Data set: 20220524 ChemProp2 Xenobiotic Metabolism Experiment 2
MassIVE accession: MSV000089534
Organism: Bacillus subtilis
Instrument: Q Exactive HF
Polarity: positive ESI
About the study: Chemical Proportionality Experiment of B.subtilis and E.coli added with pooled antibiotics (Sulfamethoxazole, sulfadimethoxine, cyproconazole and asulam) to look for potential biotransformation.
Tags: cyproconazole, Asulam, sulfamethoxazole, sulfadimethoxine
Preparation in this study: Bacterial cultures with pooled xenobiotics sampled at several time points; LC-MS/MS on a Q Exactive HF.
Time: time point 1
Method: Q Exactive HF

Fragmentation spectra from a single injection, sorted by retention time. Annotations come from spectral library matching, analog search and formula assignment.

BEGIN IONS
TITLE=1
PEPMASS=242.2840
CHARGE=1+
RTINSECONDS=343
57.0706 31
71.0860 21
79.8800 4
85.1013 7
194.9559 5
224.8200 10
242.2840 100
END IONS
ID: The ion is C16H36N+.
Assigned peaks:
242.2840: precursor
85.1013: C6H13+
71.0860: C5H11+
57.0706: C4H9+

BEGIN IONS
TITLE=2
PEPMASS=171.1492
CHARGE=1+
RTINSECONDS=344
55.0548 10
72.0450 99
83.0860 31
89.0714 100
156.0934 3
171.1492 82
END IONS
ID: Likely formula C9H18N2O ([M+H]+, ion C9H19N2O+).
Possible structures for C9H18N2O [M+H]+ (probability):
3-Cyclohexyl-1,1-dimethylurea, CN(C)C(=O)NC1CCCCC1, p=28%
something else, p=72%
Assigned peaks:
171.1492: precursor
89.0714: C3H9N2O+ loss of C6H10
83.0860: C6H11+ loss of C3H8N2O
72.0450: C3H6NO+ loss of C6H13N
55.0548: C4H7+

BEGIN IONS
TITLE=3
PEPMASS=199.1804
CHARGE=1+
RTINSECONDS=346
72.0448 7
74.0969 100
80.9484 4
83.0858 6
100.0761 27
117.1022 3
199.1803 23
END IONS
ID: Likely formula C11H22N2O ([M+H]+, ion C11H23N2O+).
Possible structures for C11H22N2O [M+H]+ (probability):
3-cyclohexyl-1,1-diethylurea, CCN(CC)C(=O)NC1CCCCC1, p=20%
something else, p=80%
Assigned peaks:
199.1803: precursor
100.0761: C5H10NO+ loss of C6H13N
83.0858: C6H11+
74.0969: C4H12N+
72.0448: C3H6NO+

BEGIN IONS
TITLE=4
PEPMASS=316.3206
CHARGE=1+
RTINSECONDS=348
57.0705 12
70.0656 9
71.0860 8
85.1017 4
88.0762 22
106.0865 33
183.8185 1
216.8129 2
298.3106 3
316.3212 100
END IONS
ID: The ion is C19H42NO2+.
Assigned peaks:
316.3212: precursor
298.3106: C19H40NO+ loss of H2O
85.1017: C6H13+
71.0860: C5H11+
57.0705: C4H9+

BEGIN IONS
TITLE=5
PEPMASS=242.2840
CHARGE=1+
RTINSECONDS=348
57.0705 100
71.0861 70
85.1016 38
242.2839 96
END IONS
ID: The ion is C16H36N+.
Assigned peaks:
242.2839: precursor
85.1016: C6H13+
71.0861: C5H11+
57.0705: C4H9+

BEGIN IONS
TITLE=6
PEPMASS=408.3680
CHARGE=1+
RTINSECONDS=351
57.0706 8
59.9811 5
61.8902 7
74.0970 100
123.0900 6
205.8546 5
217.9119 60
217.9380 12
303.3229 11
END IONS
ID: No confident match or formula.

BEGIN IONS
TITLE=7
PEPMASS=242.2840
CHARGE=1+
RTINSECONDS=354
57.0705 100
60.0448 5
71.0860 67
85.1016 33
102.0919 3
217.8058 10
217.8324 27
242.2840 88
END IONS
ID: The ion is C16H36N+. Class: Organonitrogen compounds.
Assigned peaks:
242.2840: precursor
85.1016: C6H13+
71.0860: C5H11+
57.0705: C4H9+

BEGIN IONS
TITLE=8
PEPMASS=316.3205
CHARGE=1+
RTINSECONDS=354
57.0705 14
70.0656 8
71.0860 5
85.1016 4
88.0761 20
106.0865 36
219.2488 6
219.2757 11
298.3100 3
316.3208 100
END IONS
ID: The ion is C19H42NO2+.
Assigned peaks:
316.3208: precursor
298.3100: C19H40NO+ loss of H2O
85.1016: C6H13+
71.0860: C5H11+
57.0705: C4H9+

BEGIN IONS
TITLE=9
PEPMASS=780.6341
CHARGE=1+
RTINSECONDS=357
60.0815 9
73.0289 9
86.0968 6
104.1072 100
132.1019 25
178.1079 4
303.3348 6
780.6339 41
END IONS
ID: Likely formula C46H86NO8 ([M]+, ion C46H86NO8+). Class: Glycerolipids.
Assigned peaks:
780.6339: precursor
132.1019: C6H14NO2+
104.1072: C5H14NO+
86.0968: C5H12N+
73.0289: C3H5O2+
60.0815: C3H10N+

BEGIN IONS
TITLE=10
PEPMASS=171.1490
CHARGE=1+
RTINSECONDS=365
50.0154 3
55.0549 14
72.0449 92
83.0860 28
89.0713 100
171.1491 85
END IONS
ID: Likely formula C9H18N2O ([M+H]+, ion C9H19N2O+).
Possible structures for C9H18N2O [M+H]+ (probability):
3-Cyclohexyl-1,1-dimethylurea, CN(C)C(=O)NC1CCCCC1, p=28%
something else, p=72%
Assigned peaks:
171.1491: precursor
89.0713: C3H9N2O+ loss of C6H10
83.0860: C6H11+ loss of C3H8N2O
72.0449: C3H6NO+ loss of C6H13N
55.0549: C4H7+

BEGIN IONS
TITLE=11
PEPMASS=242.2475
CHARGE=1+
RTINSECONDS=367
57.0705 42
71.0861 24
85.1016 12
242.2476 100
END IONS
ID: The ion is C15H32NO+.
Assigned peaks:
242.2476: precursor
85.1016: C6H13+
71.0861: C5H11+
57.0705: C4H9+

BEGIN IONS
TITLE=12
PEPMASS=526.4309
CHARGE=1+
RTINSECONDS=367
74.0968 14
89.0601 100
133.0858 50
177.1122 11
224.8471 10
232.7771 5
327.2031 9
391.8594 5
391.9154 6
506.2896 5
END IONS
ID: Likely formula C27H56O8 ([M+NH4]+, ion C27H60NO8+).
Possible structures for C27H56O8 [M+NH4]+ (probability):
CCCCCCCCCCCCCOCCOCCOCCOCCOCCOCCOCCO, p=19%
CCCCCCCCCCCC(C)OCCOCCOCCOCCOCCOCCOCCO (in silico), p=10%
something else, p=71%

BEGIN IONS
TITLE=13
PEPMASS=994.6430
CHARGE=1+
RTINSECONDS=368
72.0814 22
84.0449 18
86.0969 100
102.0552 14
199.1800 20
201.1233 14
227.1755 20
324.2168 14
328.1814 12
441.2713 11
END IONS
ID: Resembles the [M+H]+ spectrum of Surfactin A (CC(C)CCCCCCCC1CC(=O)NC(CCC(=O)O)C(=O)NC(CC(C)C)C(=O)NC(CC(C)C)C(=O)NC(C(C)C)C(=O)NC(CC(=O)O)C(=O)NC(CC(C)C)C(=O)NC(CC(C)C)C(=O)O1, m/z 1008.6591); the precursor differs by -CH2. That gives C50H87N7O13 ([M+H]+). Likely change: one CH2 fewer (demethylated form or lower homolog). The link is tentative.
Assigned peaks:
441.2713: C21H37N4O6+
328.1814: C22H22N3+
324.2168: C18H30NO4+
227.1755: C12H23N2O2+
201.1233: C9H17N2O3+
199.1800: C11H23N2O+
102.0552: C4H8NO2+
86.0969: C5H12N+
84.0449: C4H6NO+
72.0814: C4H10N+

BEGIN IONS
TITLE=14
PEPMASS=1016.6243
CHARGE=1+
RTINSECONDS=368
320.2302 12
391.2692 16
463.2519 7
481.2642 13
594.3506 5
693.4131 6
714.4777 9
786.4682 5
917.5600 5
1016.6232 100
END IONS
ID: Likely formula C50H87N7O13 ([M+Na]+, ion C50H87N7NaO13+). Class: Peptidomimetics.
Possible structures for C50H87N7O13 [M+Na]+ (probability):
CC(C)CCCCCCCC1CC(=O)NC(CCC(=O)O)C(=O)NC(CC(C)C)C(=O)NC(CC(C)C)C(=O)NC(C(C)C)C(=O)NC(CC(=O)O)C(=O)NC(CC(C)C)C(=O)NC(C(C)C)C(=O)O1, p=43%
CCC(C)CCCCCCC1CC(=O)NC(CCC(=O)O)C(=O)NC(CC(C)C)C(=O)NC(CC(C)C)C(=O)NC(C(C)C)C(=O)NC(CC(=O)O)C(=O)NC(CC(C)C)C(=O)NC(C(C)C)C(=O)O1, p=6%
something else, p=51%

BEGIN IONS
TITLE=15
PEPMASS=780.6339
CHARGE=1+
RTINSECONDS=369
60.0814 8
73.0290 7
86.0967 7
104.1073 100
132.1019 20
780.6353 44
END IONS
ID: Likely formula C46H86NO8 ([M]+, ion C46H86NO8+). Class: Glycerolipids.
Assigned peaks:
780.6353: precursor
132.1019: C6H14NO2+
104.1073: C5H14NO+
86.0967: C5H12N+
73.0290: C3H5O2+
60.0814: C3H10N+

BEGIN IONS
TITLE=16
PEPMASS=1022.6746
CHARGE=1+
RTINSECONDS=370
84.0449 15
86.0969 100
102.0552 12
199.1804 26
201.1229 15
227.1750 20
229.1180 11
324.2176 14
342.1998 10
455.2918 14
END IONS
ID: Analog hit: Surfactin D | CC(C)CCCCCCCCCCC1CC(=O)NC(CCC(=O)O)C(=O)NC(CC(C)C)C(=O)NC(CC(C)C)C(=O)NC(C(C)C)C(=O)NC(CC(=O)O)C(=O)NC(CC(C)C)C(=O)NC(CC(C)C)C(=O)O1 | [M+H]+ | delta -28.0313 | -C2H4. Likely C52H91N7O13, observed as [M+H]+. Most simply C2H4 fewer (chain two carbons shorter), position undetermined. The scaffold is a hypothesis.
Assigned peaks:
229.1180: C10H17N2O4+
227.1750: C12H23N2O2+
201.1229: C9H17N2O3+
199.1804: C11H23N2O+
102.0552: C4H8NO2+
86.0969: C5H12N+
84.0449: C4H6NO+

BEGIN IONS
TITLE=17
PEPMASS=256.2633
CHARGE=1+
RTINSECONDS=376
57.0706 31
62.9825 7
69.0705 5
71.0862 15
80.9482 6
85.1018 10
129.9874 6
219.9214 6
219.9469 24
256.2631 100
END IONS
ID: The ion is C16H34NO+.
Assigned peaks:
256.2631: precursor
85.1018: C6H13+
71.0862: C5H11+
69.0705: C5H9+
57.0706: C4H9+

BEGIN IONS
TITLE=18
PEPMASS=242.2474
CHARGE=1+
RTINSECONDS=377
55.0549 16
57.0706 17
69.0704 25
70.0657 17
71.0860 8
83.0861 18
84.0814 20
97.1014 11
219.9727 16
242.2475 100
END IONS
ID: Likely formula C15H31NO ([M+H]+, ion C15H32NO+).
Assigned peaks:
242.2475: precursor
97.1014: C7H13+
84.0814: C5H10N+
83.0861: C6H11+
71.0860: C5H11+
70.0657: C4H8N+
69.0704: C5H9+
57.0706: C4H9+
55.0549: C4H7+

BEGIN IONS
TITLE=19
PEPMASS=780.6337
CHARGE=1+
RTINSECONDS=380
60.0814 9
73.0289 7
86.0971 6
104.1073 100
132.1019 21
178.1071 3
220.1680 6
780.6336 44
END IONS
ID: Likely formula C46H86NO8 ([M]+, ion C46H86NO8+). Class: Glycerolipids.
Assigned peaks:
780.6336: precursor
132.1019: C6H14NO2+
104.1073: C5H14NO+
86.0971: C5H12N+
73.0289: C3H5O2+
60.0814: C3H10N+

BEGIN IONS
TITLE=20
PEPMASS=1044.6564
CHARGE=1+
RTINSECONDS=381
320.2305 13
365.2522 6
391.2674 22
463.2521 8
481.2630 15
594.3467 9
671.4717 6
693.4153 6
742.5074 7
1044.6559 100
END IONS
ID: C52H91N7O13, [M+Na]+: Surfactin B or an isomer (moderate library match). CC(C)CCCCCCCCC1CC(=O)NC(CCC(=O)O)C(=O)NC(CC(C)C)C(=O)NC(CC(C)C)C(=O)NC(C(C)C)C(=O)NC(CC(=O)O)C(=O)NC(CC(C)C)C(=O)NC(CC(C)C)C(=O)O1 Chain, branch and double-bond positions are not determined.
Assigned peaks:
1044.6559: precursor
365.2522: C17H34N4NaO3+
320.2305: C16H31N3NaO2+

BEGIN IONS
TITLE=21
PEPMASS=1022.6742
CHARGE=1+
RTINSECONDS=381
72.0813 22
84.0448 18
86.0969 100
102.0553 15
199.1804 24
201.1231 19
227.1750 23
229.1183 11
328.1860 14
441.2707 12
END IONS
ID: Likely formula C52H91N7O13 ([M+H]+, ion C52H92N7O13+).
Possible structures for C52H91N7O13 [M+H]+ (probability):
CC(C)CCCCCCCCCC1CC(=O)NC(CCC(=O)O)C(=O)NC(CC(C)C)C(=O)NC(CC(C)C)C(=O)NC(C(C)C)C(=O)NC(CC(=O)O)C(=O)NC(CC(C)C)C(=O)NC(C(C)C)C(=O)O1, p=44%
CCC(C)CCCCCCCCC1CC(=O)NC(CCC(=O)O)C(=O)NC(CC(C)C)C(=O)NC(CC(C)C)C(=O)NC(C(C)C)C(=O)NC(CC(=O)O)C(=O)NC(CC(C)C)C(=O)NC(C(C)C)C(=O)O1, p=12%
CCCCCCCCCCCCCC1OC(=O)C(CC(C)C)NC(=O)C(CC(C)C)NC(=O)C(CC(=O)O)NC(=O)C(C(C)C)NC(=O)C(CC(C)C)NC(=O)C(C(C)C)NC(=O)C(CCC(=O)O)NC1=O, p=4%
something else, p=40%
Assigned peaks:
328.1860: C15H26N3O5+
229.1183: C10H17N2O4+
227.1750: C12H23N2O2+
201.1231: C9H17N2O3+
199.1804: C11H23N2O+
102.0553: C4H8NO2+
86.0969: C5H12N+
84.0448: C4H6NO+
72.0813: C4H10N+

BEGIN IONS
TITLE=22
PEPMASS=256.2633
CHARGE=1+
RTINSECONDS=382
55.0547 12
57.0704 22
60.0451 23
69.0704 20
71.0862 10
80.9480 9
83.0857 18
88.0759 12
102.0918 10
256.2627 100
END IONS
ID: Likely formula C16H33NO ([M+H]+, ion C16H34NO+).
Assigned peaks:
256.2627: precursor
102.0918: C5H12NO+
88.0759: C4H10NO+
83.0857: C6H11+
71.0862: C5H11+
69.0704: C5H9+
60.0451: C2H6NO+
57.0704: C4H9+
55.0547: C4H7+

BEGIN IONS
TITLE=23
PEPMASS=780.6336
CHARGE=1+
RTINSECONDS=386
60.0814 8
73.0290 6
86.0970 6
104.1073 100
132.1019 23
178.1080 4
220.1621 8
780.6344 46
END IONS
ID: Likely formula C46H86NO8 ([M]+, ion C46H86NO8+).
Assigned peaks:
780.6344: precursor
132.1019: C6H14NO2+
104.1073: C5H14NO+
86.0970: C5H12N+
73.0290: C3H5O2+
60.0814: C3H10N+

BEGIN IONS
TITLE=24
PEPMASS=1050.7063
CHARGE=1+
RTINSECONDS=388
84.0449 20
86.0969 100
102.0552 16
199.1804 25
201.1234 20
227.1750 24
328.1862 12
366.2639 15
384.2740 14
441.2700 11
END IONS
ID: Likely formula C54H95N7O13 ([M+H]+, ion C54H96N7O13+). Class: Peptidomimetics.
Possible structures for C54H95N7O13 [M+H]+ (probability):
Surfactin D, CC(C)CCCCCCCCCCC1CC(=O)NC(CCC(=O)O)C(=O)NC(CC(C)C)C(=O)NC(CC(C)C)C(=O)NC(C(C)C)C(=O)NC(CC(=O)O)C(=O)NC(CC(C)C)C(=O)NC(CC(C)C)C(=O)O1, p=15%
CCCCCCCCCCCCCC1CC(=O)NC(CCC(=O)O)C(=O)NC(CC(C)C)C(=O)NC(CC(C)C)C(=O)NC(C(C)C)C(=O)NC(CC(=O)O)C(=O)NC(CC(C)C)C(=O)NC(CC(C)C)C(=O)O1 (in silico), p=14%
CCC(C)C1NC(=O)C(CC(C)C)NC(=O)C(CC(=O)O)NC(=O)C(C(C)C)NC(=O)C(CC(C)C)NC(=O)C(CC(C)C)NC(=O)C(CCC(=O)O)NC(=O)CC(CCCCCCCCCCC(C)C)OC1=O (in silico), p=4%
something else, p=67%
Assigned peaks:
384.2740: C21H38NO5+
366.2639: C21H36NO4+
328.1862: C15H26N3O5+
227.1750: C12H23N2O2+
201.1234: C9H17N2O3+
199.1804: C11H23N2O+
102.0552: C4H8NO2+
86.0969: C5H12N+
84.0449: C4H6NO+

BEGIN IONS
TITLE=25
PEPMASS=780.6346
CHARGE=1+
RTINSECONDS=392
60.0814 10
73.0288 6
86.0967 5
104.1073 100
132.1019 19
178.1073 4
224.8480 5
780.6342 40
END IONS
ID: Likely formula C46H86NO8 ([M]+, ion C46H86NO8+). Class: Glycerolipids.
Assigned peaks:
780.6342: precursor
178.1073: C7H16NO4+
132.1019: C6H14NO2+
104.1073: C5H14NO+
86.0967: C5H12N+
73.0288: C3H5O2+
60.0814: C3H10N+

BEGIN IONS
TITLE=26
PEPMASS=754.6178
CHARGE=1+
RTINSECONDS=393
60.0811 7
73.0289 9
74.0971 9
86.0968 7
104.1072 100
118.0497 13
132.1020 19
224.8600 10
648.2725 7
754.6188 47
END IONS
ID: Best ion formula, uncertain: C44H84NO8+.
Assigned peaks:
754.6188: precursor
132.1020: C6H14NO2+
118.0497: C4H8NO3+
104.1072: C5H14NO+
86.0968: C5H12N+
74.0971: C4H12N+
73.0289: C3H5O2+
60.0811: C3H10N+

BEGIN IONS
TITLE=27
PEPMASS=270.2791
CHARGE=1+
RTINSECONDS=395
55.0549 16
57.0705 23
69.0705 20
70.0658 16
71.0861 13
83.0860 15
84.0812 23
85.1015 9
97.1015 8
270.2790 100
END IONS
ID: The ion is C17H36NO+.
Assigned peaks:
270.2790: precursor
97.1015: C7H13+
85.1015: C6H13+
84.0812: C5H10N+
83.0860: C6H11+
71.0861: C5H11+
70.0658: C4H8N+
69.0705: C5H9+
57.0705: C4H9+
55.0549: C4H7+

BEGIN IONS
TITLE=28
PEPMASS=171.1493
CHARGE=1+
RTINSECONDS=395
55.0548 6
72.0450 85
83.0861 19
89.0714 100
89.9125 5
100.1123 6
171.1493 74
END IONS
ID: Likely formula C9H18N2O ([M+H]+, ion C9H19N2O+).
Possible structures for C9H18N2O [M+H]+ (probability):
3-Cyclohexyl-1,1-dimethylurea, CN(C)C(=O)NC1CCCCC1, p=28%
something else, p=72%
Assigned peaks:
171.1493: precursor
100.1123: C6H14N+ loss of C3H5NO
89.0714: C3H9N2O+ loss of C6H10
83.0861: C6H11+ loss of C3H8N2O
72.0450: C3H6NO+ loss of C6H13N
55.0548: C4H7+

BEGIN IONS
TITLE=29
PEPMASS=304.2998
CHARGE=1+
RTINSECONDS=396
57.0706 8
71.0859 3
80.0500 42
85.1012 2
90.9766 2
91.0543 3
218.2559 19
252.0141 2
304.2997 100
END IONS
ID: [M]+ of C21H38N: Cetylpyridinium, CCCCCCCCCCCCCCCC[n+]1ccccc1, or an isomer much like it. Class: Pyridines and derivatives.
Possible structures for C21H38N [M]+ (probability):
Cetylpyridinium, CCCCCCCCCCCCCCCC[n+]1ccccc1, p=94%
something else, p=6%
Assigned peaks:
304.2997: precursor
91.0543: C7H7+
85.1012: C6H13+
80.0500: C5H6N+
71.0859: C5H11+
57.0706: C4H9+

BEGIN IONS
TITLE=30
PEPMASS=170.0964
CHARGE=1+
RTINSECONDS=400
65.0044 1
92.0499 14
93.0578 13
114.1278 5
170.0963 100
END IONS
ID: The ion is C12H12N+. Class: Benzene and substituted derivatives.
Assigned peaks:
170.0963: precursor
93.0578: C6H7N+•
92.0499: C6H6N+ loss of C6H6

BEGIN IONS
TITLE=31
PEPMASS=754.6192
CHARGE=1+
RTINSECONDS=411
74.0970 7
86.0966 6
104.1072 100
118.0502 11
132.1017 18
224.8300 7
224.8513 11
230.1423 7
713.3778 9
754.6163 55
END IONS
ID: Best ion formula, uncertain: C44H84NO8+.
Assigned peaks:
754.6163: precursor
132.1017: C6H14NO2+
118.0502: C4H8NO3+
104.1072: C5H14NO+
86.0966: C5H12N+
74.0970: C4H12N+

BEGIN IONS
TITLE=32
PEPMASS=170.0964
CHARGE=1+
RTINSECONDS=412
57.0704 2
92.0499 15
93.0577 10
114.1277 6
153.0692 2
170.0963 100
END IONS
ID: The ion is C12H12N+. Class: Benzene and substituted derivatives.
Assigned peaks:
170.0963: precursor
153.0692: C12H9+ loss of NH3
93.0577: C6H7N+•
92.0499: C6H6N+ loss of C6H6

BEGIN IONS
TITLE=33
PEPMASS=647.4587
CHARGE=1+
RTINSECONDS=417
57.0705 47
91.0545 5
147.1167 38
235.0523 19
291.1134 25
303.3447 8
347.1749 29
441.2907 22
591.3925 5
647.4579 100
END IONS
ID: Likely formula C42H63O3P ([M+H]+, ion C42H64O3P+). Class: Benzene and substituted derivatives.
Possible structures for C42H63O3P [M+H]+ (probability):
Irgafos 168, CC(C)(C)c1ccc(OP(Oc2ccc(C(C)(C)C)cc2C(C)(C)C)Oc2ccc(C(C)(C)C)cc2C(C)(C)C)c(C(C)(C)C)c1, p=30%
tris(3,5-ditert-butylphenyl) phosphite, CC(C)(C)c1cc(OP(Oc2cc(C(C)(C)C)cc(C(C)(C)C)c2)Oc2cc(C(C)(C)C)cc(C(C)(C)C)c2)cc(C(C)(C)C)c1, p=7%
something else, p=63%
Assigned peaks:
647.4579: precursor
235.0523: C12H12O3P+
147.1167: C11H15+
91.0545: C7H7+
57.0705: C4H9+

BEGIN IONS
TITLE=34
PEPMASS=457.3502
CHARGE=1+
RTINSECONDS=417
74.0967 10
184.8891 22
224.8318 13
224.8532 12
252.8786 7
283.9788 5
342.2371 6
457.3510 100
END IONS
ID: Not annotated.

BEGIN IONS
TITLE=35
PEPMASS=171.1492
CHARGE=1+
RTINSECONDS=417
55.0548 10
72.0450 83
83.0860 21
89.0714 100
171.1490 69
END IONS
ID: Likely formula C9H18N2O ([M+H]+, ion C9H19N2O+).
Possible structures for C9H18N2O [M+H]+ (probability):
3-Cyclohexyl-1,1-dimethylurea, CN(C)C(=O)NC1CCCCC1, p=28%
something else, p=72%
Assigned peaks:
171.1490: precursor
89.0714: C3H9N2O+ loss of C6H10
83.0860: C6H11+ loss of C3H8N2O
72.0450: C3H6NO+ loss of C6H13N
55.0548: C4H7+

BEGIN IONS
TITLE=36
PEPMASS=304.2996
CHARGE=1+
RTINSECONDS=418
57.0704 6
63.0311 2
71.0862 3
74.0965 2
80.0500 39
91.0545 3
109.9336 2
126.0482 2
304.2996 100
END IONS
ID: [M]+ of C21H38N: Cetylpyridinium, CCCCCCCCCCCCCCCC[n+]1ccccc1, or an isomer much like it. Class: Pyridines and derivatives.
Possible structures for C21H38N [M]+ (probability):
Cetylpyridinium, CCCCCCCCCCCCCCCC[n+]1ccccc1, p=96%
something else, p=4%
Assigned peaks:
304.2996: precursor
91.0545: C7H7+
80.0500: C5H6N+
74.0965: C4H12N+
71.0862: C5H11+
57.0704: C4H9+

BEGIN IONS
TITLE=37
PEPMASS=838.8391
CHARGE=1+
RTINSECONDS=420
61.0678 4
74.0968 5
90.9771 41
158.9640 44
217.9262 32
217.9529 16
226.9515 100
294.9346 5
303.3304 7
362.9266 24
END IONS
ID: Unassigned.

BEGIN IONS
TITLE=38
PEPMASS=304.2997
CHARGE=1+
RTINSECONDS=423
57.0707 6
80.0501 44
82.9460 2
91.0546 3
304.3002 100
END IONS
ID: The ion is C21H38N+. Class: Pyridines and derivatives.
Assigned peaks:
304.3002: precursor
91.0546: C7H7+
80.0501: C5H6N+
57.0707: C4H9+
